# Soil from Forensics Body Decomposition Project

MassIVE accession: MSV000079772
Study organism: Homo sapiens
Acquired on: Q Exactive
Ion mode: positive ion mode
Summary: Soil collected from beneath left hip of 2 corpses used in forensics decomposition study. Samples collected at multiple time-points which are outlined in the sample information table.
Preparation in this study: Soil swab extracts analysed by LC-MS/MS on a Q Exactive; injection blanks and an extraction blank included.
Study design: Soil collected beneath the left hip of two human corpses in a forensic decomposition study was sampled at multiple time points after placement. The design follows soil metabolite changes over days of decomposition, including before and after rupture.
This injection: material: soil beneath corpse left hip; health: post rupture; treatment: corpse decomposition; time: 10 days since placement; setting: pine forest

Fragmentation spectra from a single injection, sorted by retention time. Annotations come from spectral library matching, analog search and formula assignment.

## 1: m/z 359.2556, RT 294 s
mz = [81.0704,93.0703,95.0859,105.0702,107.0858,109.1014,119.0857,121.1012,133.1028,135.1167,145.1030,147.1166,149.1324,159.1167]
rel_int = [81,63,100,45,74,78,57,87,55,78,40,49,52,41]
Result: Formula only (level 4): C23H34O3, [M+H]+.
Fragment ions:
  81.0704: C6H9+
  93.0703: C7H9+
  95.0859: C7H11+
  105.0702: C8H9+
  107.0858: C8H11+
  109.1014: C8H13+
  119.0857: C9H11+
  149.1324: C11H17+

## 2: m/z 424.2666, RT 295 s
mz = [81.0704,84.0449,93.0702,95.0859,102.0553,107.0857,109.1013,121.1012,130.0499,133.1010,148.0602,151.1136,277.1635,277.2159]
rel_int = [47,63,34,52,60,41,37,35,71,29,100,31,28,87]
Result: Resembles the [M+H]+ spectrum of FA 16:3 amide of glutamic acid (m/z 380.2431); the precursor differs by +C2H4O. So [M+H]+ of C23H37NO6. The scaffold is a hypothesis.
Fragment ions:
  81.0704: C6H9+
  84.0449: C4H6NO+
  93.0702: C7H9+
  95.0859: C7H11+
  102.0553: C4H8NO2+
  107.0857: C8H11+
  109.1013: C8H13+
  130.0499: C5H8NO3+
  148.0602: C5H10NO4+
  277.2159: C18H29O2+

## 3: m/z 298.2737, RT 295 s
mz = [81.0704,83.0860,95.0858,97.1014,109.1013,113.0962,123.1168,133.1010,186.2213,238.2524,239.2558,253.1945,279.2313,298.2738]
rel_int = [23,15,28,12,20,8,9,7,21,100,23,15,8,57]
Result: Composition C18H36NO2+; not identified further. (p = 0.99).
Fragment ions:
  81.0704: C6H9+
  83.0860: C6H11+
  95.0858: C7H11+
  97.1014: C7H13+
  109.1013: C8H13+
  113.0962: C7H13O+
  123.1168: C9H15+
  186.2213: C12H28N+
  238.2524: C16H32N+
  298.2738: C18H36NO2+ precursor

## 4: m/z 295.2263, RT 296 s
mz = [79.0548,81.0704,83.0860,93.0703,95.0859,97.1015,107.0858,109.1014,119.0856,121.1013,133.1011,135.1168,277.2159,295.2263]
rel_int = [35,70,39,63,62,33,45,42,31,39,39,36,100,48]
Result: Composition C18H31O3+; not identified further. (p = 1.00).
Fragment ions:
  79.0548: C6H7+
  81.0704: C6H9+
  83.0860: C6H11+
  93.0703: C7H9+
  95.0859: C7H11+
  97.1015: C7H13+
  107.0858: C8H11+
  109.1014: C8H13+
  119.0856: C9H11+
  277.2159: C18H29O2+
  295.2263: C18H31O3+ precursor

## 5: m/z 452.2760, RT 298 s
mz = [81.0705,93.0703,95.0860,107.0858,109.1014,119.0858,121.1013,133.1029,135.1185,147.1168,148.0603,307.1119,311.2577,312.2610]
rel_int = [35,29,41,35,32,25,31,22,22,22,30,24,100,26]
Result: LPE 16:1, C21H42NO7P, [M+H]+; lysophosphatidylethanolamine by its class-specific fragments. Double-bond position and branching are not determined.
Fragment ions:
  81.0705: C6H9+
  93.0703: C7H9+
  95.0860: C7H11+
  107.0858: C8H11+
  109.1014: C8H13+
  119.0858: C9H11+
  148.0603: C5H10NO4+
  311.2577: C19H35O3+

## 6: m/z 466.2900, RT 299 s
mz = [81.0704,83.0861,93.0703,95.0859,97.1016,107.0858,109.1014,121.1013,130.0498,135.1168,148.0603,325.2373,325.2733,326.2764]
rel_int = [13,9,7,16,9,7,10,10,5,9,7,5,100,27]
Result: LPE 17:1, C22H44NO7P, [M+H]+; lysophosphatidylethanolamine by its class-specific fragments. Double-bond position and branching are not determined.
Fragment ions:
  81.0704: C6H9+
  83.0861: C6H11+
  93.0703: C7H9+
  95.0859: C7H11+
  97.1016: C7H13+
  107.0858: C8H11+
  109.1014: C8H13+
  130.0498: C5H8NO3+
  148.0603: C5H10NO4+
  325.2373: C19H33O4+
  325.2733: C20H37O3+

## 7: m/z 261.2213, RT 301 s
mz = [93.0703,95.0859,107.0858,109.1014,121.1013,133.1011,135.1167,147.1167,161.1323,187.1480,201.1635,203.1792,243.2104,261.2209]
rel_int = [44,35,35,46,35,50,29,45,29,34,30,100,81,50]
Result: Composition C18H29O+; not identified further. (p = 1.00).
Fragment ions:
  93.0703: C7H9+
  95.0859: C7H11+
  107.0858: C8H11+
  109.1014: C8H13+
  161.1323: C12H17+
  187.1480: C14H19+
  201.1635: C15H21+
  203.1792: C15H23+
  243.2104: C18H27+
  261.2209: C18H29O+ precursor

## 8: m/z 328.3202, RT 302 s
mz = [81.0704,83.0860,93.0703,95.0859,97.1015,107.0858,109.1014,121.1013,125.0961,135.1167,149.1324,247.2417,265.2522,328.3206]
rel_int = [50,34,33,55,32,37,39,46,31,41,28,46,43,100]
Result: Ion formula probably C20H42NO2+. (p = 0.77).
Fragment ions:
  81.0704: C6H9+
  83.0860: C6H11+
  93.0703: C7H9+
  95.0859: C7H11+
  97.1015: C7H13+
  107.0858: C8H11+
  109.1014: C8H13+
  125.0961: C8H13O+
  149.1324: C11H17+
  247.2417: C18H31+
  265.2522: C18H33O+
  328.3206: C20H42NO2+ precursor

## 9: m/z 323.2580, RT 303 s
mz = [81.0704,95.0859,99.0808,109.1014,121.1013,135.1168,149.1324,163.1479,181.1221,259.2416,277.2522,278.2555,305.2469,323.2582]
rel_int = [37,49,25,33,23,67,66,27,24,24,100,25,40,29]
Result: C20H35O3+; most likely C20H34O3 as [M+H]+. No structure assigned. (p = 0.86).
Candidates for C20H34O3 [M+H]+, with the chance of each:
  0.13 Imbricatolic Acid, C=C1CCC2C(C)(C(=O)O)CCCC2(C)C1CCC(C)CCO
  0.87 not listed
Fragment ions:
  81.0704: C6H9+
  95.0859: C7H11+
  99.0808: C6H11O+
  109.1014: C8H13+
  149.1324: C11H17+
  163.1479: C12H19+
  181.1221: C11H17O2+
  259.2416: C19H31+
  277.2522: C19H33O+
  305.2469: C20H33O2+
  323.2582: C20H35O3+ precursor

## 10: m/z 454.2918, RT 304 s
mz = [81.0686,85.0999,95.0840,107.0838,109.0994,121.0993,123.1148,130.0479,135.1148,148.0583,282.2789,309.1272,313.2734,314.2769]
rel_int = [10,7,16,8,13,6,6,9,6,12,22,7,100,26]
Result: Lipid: LPE 16:0 (C21H44NO7P, [M+H]+).
Fragment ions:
  282.2789: C18H36NO+
  313.2734: C19H37O3+

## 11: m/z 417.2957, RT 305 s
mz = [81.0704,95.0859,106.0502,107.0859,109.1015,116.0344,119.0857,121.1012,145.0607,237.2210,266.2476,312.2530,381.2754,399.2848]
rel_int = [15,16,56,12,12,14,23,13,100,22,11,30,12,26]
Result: C21H41N2O6+; most likely C21H40N2O6 as [M+H]+. No structure assigned. (p = 0.95).
Candidates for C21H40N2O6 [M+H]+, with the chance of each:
  0.15 CCCCCCCCCCCCCC(O)CC(=O)NCC(=O)NC(CO)C(=O)O (in silico)
  0.06 CC(C)CCCCCCCCCCC(O)CC(=O)NCC(=O)NC(CO)C(=O)O (in silico)
  0.79 not listed
Fragment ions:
  81.0704: C6H9+
  95.0859: C7H11+
  106.0502: C3H8NO3+
  107.0859: C8H11+
  109.1015: C8H13+
  116.0344: C4H6NO3+
  119.0857: C9H11+
  145.0607: C5H9N2O3+
  237.2210: C16H29O+
  266.2476: C17H32NO+
  312.2530: C18H34NO3+
  381.2754: C21H37N2O4+
  399.2848: C21H39N2O5+

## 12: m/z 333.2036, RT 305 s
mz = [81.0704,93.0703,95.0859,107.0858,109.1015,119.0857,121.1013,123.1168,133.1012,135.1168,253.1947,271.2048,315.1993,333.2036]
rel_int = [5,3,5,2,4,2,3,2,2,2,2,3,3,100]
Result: Composition C18H30NaO4+; not identified further. This ion alone may not settle the call. (p = 0.93).
Fragment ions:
  81.0704: C6H9+
  93.0703: C7H9+
  95.0859: C7H11+
  107.0858: C8H11+
  109.1015: C8H13+
  119.0857: C9H11+
  123.1168: C9H15+
  271.2048: C17H28NaO+
  333.2036: C18H30NaO4+ precursor

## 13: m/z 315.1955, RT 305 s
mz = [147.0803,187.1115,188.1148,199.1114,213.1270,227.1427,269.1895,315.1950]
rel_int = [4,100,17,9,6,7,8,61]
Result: C20H26O3, seen as [M+H]+. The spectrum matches 1,4a-dimethyl-9-oxo-7-propan-2-yl-3,4,10,10a-tetrahydro-2H-phenanthrene-1-carboxylic acid, CC(C)c1ccc2c(c1)C(=O)CC1C(C)(C(=O)O)CCCC21C (MSI level 2). Stereochemistry is not determined.
Fragment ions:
  147.0803: C10H11O+
  187.1115: C13H15O+
  199.1114: C14H15O+
  213.1270: C15H17O+
  227.1427: C16H19O+
  269.1895: C19H25O+
  315.1950: C20H27O3+ precursor

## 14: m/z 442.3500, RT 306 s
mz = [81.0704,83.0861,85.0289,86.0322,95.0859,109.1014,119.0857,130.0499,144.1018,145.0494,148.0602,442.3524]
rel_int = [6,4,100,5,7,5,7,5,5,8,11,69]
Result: Fragments are those of a acylcarnitine. Mass fits CAR 18:1;O, C25H47NO5, as [M+H]+.
Fragment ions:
  81.0704: C6H9+
  83.0861: C6H11+
  85.0289: C4H5O2+
  95.0859: C7H11+
  109.1014: C8H13+
  119.0857: C9H11+
  130.0499: C5H8NO3+
  144.1018: C7H14NO2+
  145.0494: C6H9O4+
  148.0602: C5H10NO4+
  442.3524: C25H48NO5+ precursor

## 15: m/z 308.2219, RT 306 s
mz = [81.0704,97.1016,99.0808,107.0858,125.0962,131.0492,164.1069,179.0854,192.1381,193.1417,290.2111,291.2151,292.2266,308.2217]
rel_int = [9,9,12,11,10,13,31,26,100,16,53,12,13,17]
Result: Composition C18H30NO3+; not identified further. (p = 1.00).
Fragment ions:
  81.0704: C6H9+
  97.1016: C7H13+
  99.0808: C6H11O+
  107.0858: C8H11+
  125.0962: C8H13O+
  131.0492: C9H7O+
  164.1069: C10H14NO+
  192.1381: C12H18NO+
  290.2111: C18H28NO2+
  308.2217: C18H30NO3+ precursor

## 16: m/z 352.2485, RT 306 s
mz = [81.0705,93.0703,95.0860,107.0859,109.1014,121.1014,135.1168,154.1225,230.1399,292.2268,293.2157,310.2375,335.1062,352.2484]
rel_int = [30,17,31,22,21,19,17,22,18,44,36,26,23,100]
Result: Composition C20H34NO4+; not identified further. (p = 1.00).
Fragment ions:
  81.0705: C6H9+
  93.0703: C7H9+
  95.0860: C7H11+
  107.0859: C8H11+
  109.1014: C8H13+
  154.1225: C9H16NO+
  230.1399: C11H20NO4+
  292.2268: C18H30NO2+
  310.2375: C18H32NO3+
  352.2484: C20H34NO4+ precursor

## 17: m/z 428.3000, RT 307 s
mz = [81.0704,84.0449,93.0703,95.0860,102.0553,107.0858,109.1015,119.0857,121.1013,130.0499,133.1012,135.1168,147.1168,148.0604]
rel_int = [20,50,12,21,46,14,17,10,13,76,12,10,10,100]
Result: C23H42NO6+; most likely C23H41NO6 as [M+H]+. No structure assigned. (p = 0.93).
Fragment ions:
  81.0704: C6H9+
  84.0449: C4H6NO+
  93.0703: C7H9+
  95.0860: C7H11+
  102.0553: C4H8NO2+
  107.0858: C8H11+
  109.1015: C8H13+
  119.0857: C9H11+
  130.0499: C5H8NO3+
  148.0604: C5H10NO4+

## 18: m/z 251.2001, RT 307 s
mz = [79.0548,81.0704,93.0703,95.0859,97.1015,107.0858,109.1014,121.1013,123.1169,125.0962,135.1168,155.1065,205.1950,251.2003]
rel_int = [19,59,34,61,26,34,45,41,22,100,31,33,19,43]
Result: Composition C16H27O2+; not identified further. (p = 1.00).
Fragment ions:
  79.0548: C6H7+
  81.0704: C6H9+
  93.0703: C7H9+
  95.0859: C7H11+
  97.1015: C7H13+
  107.0858: C8H11+
  109.1014: C8H13+
  123.1169: C9H15+
  125.0962: C8H13O+
  155.1065: C9H15O2+
  205.1950: C15H25+
  251.2003: C16H27O2+ precursor

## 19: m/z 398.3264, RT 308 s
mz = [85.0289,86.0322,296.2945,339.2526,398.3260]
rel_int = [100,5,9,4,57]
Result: Level 3: CAR 16:1 | C23H43NO4 | [M+H]+. Double-bond position and branching are not determined.
Fragment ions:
  85.0289: C4H5O2+
  296.2945: C19H38NO+
  339.2526: C20H35O4+
  398.3260: C23H44NO4+ precursor

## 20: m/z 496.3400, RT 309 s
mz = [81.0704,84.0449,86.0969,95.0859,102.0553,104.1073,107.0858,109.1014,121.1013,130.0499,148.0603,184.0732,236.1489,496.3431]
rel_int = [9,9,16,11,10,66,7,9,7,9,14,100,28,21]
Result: LPC 16:0, C24H50NO7P, [M+H]+; lysophosphatidylcholine by its class-specific fragments.
Fragment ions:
  81.0704: C6H9+
  84.0449: C4H6NO+
  86.0969: C5H12N+
  95.0859: C7H11+
  102.0553: C4H8NO2+
  104.1073: C5H14NO+
  107.0858: C8H11+
  109.1014: C8H13+
  130.0499: C5H8NO3+
  148.0603: C5H10NO4+
  184.0732: C5H15NO4P+
  496.3431: C24H51NO7P+ precursor
